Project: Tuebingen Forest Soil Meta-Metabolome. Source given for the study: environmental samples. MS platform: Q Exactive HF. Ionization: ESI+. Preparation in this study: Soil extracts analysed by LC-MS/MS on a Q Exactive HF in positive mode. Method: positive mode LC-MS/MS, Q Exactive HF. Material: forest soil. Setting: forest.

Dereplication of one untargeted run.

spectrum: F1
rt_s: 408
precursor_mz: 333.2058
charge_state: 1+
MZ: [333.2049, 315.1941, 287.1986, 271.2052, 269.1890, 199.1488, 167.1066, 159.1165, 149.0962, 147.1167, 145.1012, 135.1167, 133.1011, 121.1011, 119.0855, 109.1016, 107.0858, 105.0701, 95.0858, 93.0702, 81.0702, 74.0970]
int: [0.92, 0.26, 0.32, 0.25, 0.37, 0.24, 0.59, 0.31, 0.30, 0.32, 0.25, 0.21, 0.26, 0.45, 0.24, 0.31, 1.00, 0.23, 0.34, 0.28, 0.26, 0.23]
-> Ion formula C20H29O4+; adduct and structure open.

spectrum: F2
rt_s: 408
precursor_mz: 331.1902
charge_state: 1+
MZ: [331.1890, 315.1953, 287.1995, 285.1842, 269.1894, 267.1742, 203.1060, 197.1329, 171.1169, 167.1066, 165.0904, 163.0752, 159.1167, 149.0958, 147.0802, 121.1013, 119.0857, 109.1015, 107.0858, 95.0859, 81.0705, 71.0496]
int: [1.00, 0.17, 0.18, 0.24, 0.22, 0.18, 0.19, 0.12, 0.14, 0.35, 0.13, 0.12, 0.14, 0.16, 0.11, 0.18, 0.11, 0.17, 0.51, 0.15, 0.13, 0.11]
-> Ion formula C20H27O4+; adduct and structure open.

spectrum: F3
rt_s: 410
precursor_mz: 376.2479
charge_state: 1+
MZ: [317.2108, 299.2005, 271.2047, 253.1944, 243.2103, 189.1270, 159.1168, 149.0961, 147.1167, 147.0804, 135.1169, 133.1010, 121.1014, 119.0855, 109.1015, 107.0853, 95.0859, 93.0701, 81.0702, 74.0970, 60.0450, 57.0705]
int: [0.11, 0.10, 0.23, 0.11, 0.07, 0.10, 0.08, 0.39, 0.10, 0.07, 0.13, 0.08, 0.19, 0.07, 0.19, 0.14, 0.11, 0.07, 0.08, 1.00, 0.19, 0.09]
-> Ion formula C22H34NO4+; adduct and structure open.

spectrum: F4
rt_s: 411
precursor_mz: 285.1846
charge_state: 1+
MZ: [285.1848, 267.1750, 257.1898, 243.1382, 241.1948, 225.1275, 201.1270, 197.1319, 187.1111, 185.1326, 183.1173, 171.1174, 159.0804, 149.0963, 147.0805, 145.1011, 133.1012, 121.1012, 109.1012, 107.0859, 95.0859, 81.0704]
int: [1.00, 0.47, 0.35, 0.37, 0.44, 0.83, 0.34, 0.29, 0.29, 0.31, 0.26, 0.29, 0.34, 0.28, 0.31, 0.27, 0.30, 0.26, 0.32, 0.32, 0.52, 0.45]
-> Ion formula C19H25O2+; adduct and structure open. Possibly an in-source product of F2.

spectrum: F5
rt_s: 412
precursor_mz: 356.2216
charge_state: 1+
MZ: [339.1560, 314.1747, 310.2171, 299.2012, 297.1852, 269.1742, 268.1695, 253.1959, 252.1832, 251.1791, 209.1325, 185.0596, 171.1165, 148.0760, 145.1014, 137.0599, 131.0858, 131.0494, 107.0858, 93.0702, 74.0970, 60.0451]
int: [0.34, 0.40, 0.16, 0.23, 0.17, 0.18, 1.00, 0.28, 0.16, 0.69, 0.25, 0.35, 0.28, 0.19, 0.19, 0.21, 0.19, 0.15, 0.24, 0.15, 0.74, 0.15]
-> Ion formula C22H30NO3+; adduct and structure open.

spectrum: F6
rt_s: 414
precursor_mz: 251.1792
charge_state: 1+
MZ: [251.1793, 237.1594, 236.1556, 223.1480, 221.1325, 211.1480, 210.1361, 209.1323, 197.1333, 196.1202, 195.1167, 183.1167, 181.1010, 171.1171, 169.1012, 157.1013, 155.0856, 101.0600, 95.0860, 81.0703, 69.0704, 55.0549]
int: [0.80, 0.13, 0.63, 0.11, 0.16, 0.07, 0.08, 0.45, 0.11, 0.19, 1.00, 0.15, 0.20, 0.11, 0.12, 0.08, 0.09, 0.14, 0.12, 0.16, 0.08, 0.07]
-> Ion formula C19H23+; adduct and structure open. Co-elutes with F5, which gives this ion as a fragment: possibly formed in the source.

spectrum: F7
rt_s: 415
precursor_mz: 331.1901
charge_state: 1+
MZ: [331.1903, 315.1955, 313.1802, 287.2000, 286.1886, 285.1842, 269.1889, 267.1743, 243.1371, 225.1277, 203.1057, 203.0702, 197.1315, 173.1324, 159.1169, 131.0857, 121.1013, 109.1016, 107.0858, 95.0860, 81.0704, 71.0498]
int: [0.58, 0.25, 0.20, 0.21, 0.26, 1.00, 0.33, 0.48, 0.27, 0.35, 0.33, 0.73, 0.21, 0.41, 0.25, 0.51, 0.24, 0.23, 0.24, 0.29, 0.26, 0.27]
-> Ion C20H27O4+, likely [M+H]+ of C20H26O4; structure open.

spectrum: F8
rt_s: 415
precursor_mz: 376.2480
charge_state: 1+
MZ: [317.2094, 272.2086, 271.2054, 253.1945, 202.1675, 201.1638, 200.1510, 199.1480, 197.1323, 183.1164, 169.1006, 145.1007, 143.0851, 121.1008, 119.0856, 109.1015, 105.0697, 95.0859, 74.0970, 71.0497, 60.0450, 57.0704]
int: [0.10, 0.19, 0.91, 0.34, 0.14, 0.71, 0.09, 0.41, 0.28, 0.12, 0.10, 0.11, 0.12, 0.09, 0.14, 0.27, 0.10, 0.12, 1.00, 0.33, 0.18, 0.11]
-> Ion formula C22H34NO4+; adduct and structure open. Class: Prenol lipids.

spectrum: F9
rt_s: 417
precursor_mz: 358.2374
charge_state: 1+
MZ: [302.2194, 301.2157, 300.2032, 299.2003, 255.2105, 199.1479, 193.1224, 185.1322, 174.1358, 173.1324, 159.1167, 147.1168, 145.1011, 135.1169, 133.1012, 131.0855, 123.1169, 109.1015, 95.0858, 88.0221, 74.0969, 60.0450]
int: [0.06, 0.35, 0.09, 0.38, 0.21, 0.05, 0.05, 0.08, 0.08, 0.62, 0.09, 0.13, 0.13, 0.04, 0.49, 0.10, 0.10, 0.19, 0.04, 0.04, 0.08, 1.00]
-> Ion formula C22H32NO3+; adduct and structure open. Class: Prenol lipids.

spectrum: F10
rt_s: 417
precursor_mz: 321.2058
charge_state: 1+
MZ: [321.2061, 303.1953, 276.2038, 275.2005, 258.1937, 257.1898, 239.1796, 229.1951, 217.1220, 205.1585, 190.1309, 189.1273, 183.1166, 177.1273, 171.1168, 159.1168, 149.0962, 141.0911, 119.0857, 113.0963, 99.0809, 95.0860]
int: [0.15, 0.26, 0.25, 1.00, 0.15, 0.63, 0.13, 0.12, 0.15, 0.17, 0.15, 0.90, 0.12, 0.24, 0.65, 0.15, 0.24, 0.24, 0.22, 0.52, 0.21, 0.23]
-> Ion C19H29O4+, likely [M+H]+ of C19H28O4; structure open.

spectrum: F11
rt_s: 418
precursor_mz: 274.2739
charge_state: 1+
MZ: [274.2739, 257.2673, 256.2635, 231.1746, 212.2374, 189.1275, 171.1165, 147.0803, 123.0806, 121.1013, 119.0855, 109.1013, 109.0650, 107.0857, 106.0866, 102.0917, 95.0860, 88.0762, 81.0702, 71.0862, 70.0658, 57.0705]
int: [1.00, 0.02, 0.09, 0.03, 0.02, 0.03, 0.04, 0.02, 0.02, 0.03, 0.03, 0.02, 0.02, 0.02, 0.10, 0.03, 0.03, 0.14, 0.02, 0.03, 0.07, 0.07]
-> Ion formula C16H36NO2+; adduct and structure open.

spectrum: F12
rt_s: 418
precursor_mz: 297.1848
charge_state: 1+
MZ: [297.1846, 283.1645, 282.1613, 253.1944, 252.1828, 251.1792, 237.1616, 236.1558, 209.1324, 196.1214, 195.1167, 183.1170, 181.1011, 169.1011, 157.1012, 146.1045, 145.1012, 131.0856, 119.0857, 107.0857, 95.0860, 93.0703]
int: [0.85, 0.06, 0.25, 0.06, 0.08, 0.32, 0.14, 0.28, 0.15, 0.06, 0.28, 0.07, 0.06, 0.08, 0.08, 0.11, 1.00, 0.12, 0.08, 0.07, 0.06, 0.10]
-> Ion formula C20H25O2+; adduct and structure open. Class: Prenol lipids.

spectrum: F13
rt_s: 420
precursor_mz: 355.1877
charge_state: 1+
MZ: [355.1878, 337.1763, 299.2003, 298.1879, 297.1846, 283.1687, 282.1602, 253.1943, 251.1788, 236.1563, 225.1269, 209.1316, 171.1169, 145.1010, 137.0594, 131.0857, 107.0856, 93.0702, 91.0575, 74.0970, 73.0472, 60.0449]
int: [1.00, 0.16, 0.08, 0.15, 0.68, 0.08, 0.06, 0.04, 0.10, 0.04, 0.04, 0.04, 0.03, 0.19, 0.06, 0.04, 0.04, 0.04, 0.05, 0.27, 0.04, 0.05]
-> Ion C20H28NaO4+, likely [M+Na]+ of C20H28O4; structure open.

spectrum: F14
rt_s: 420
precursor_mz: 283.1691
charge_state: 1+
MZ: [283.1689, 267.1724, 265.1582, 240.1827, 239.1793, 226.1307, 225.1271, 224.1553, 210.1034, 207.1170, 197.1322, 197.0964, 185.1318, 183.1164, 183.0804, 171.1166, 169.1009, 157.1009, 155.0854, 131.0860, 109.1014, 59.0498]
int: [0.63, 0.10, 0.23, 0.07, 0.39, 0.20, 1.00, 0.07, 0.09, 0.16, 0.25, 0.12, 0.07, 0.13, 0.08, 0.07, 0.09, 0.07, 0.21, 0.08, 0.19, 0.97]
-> Ion formula C19H23O2+; adduct and structure open.

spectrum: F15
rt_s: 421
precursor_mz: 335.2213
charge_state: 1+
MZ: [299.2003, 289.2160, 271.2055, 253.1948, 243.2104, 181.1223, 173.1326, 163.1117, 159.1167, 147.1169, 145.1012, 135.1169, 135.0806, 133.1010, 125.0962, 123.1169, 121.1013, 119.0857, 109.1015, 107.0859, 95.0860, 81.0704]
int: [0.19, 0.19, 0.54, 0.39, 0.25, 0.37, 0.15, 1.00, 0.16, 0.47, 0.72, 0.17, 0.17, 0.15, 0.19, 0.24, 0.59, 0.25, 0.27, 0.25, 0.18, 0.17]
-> Ion C20H31O4+, likely [M+H]+ of C20H30O4; structure open.
Structure candidates for C20H30O4 [M+H]+, most likely first: C=CC1(C)CC(O)C2(CCC3C(C)(C(=O)O)CCCC3(C)C2=O)C1 0.14; CC1(C(=O)O)CCCC2(C)C3CCC4CC3(CCC12)CC4C(=O)O 0.06; CC(C)C1=CC23CCC4C(C)(C(=O)O)CCCC4(C)C2CC1OO3 0.05; CC1C(=O)C23CCC4C(C)(C(=O)O)CCCC4(C)C2(O)CCC1C3 0.04; Agathic acid, C=C1CCC2C(C)(C(=O)O)CCCC2(C)C1CCC(C)=CC(=O)O 0.03; other 0.68

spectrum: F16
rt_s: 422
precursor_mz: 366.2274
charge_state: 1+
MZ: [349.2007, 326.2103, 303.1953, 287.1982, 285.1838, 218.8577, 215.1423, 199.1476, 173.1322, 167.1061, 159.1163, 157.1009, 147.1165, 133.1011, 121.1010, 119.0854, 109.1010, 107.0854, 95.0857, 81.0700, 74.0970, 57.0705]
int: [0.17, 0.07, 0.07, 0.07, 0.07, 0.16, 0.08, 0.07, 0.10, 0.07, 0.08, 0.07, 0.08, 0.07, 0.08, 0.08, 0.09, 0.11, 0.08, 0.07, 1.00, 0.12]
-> Ion formula C20H32NO5+; adduct and structure open.

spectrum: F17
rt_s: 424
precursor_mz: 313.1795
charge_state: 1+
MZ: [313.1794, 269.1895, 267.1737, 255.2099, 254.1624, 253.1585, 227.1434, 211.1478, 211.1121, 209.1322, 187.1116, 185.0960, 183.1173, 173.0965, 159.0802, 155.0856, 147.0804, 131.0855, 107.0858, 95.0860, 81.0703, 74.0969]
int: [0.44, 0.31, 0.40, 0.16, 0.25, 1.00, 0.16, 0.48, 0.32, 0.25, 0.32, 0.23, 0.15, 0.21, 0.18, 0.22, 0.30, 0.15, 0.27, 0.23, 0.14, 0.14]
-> Ion formula C20H25O3+; adduct and structure open.

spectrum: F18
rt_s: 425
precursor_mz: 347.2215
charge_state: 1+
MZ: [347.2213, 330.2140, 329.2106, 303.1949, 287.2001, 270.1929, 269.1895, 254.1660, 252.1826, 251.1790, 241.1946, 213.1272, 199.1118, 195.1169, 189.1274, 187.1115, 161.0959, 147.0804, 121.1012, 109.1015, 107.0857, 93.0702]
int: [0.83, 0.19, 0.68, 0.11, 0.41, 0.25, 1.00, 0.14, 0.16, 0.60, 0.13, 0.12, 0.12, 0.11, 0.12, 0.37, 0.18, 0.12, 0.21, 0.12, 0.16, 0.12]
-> Ion C21H31O4+, likely [M+H]+ of C21H30O4; structure open.

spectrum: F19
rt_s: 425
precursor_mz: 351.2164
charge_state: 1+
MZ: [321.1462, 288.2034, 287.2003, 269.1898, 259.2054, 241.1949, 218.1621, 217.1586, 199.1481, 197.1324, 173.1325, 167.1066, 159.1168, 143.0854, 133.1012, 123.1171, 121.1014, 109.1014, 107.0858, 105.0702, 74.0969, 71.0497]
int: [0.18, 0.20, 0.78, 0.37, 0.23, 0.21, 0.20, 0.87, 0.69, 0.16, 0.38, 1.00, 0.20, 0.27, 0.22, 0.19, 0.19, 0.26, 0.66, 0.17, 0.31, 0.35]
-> Ion formula C20H31O5+; adduct and structure open.

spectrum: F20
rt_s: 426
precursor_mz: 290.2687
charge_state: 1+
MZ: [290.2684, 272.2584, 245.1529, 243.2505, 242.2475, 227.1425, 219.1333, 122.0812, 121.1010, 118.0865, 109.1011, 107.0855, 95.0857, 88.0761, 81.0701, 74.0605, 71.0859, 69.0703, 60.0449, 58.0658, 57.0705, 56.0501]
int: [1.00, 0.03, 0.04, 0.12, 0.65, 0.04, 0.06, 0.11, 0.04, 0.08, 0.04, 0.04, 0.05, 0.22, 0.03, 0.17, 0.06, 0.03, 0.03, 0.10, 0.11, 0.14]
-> Ion formula C16H36NO3+; adduct and structure open. Class: Organonitrogen compounds.
Structure candidates for C16H35NO3 [M+H]+, most likely first: N,N-bis(2-hydroxyethyl)dodecan-1-amine oxide, CCCCCCCCCCCC[N+]([O-])(CCO)CCO 0.52; other 0.48

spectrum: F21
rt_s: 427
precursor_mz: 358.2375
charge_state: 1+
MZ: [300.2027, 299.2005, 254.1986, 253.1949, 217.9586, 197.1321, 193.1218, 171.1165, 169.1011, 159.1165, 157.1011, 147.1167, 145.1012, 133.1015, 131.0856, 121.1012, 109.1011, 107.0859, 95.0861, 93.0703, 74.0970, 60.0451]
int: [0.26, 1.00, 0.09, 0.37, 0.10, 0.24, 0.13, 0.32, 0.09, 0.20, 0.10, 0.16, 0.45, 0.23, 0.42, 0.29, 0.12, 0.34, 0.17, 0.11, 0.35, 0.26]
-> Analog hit: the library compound | C=CC1(C)C=C2C(O)CC3C(C)(C(=O)O)CCCC3(C)C2CC1 | [M+CH3CN+H]+ | delta -2.0157 | -H2. Formula C20H28O3, [M+CH3CN+H]+. The formula is firmer than the structure.

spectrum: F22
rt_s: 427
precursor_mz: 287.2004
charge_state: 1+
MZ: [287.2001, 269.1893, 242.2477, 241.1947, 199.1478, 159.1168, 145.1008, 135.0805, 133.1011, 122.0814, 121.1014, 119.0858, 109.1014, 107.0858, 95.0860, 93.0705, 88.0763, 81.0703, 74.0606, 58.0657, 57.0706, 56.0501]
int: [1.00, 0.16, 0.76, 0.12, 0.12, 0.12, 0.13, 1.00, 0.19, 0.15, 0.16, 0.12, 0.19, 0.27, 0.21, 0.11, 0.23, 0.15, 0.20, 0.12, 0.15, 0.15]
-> Ion formula C19H27O2+; adduct and structure open.

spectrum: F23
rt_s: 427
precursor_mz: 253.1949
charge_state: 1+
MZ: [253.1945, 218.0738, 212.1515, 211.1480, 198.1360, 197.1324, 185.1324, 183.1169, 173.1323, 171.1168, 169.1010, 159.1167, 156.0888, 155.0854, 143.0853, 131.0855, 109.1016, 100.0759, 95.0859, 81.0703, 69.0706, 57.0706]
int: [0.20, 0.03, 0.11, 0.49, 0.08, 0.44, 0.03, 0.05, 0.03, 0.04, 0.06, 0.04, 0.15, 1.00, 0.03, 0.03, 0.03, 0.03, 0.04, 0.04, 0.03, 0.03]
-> Ion formula C19H25+; adduct and structure open.

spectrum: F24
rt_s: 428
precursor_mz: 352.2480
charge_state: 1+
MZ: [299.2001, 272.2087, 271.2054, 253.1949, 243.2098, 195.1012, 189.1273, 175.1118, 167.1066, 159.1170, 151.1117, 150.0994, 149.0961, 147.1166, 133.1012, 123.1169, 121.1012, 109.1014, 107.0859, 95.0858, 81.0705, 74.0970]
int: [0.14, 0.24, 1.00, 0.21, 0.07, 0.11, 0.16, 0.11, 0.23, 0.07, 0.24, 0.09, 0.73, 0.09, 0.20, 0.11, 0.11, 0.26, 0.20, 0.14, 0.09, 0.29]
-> Ion formula C20H34NO4+; adduct and structure open. Class: Prenol lipids.

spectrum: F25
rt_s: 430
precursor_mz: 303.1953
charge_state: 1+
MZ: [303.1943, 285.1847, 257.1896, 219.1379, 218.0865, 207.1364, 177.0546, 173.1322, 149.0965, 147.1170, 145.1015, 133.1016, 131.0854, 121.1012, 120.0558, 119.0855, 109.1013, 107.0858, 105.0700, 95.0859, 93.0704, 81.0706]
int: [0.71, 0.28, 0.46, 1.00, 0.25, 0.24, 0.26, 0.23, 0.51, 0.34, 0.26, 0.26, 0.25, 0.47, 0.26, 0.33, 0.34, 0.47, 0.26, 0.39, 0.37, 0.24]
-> Ion formula C19H27O3+; adduct and structure open.
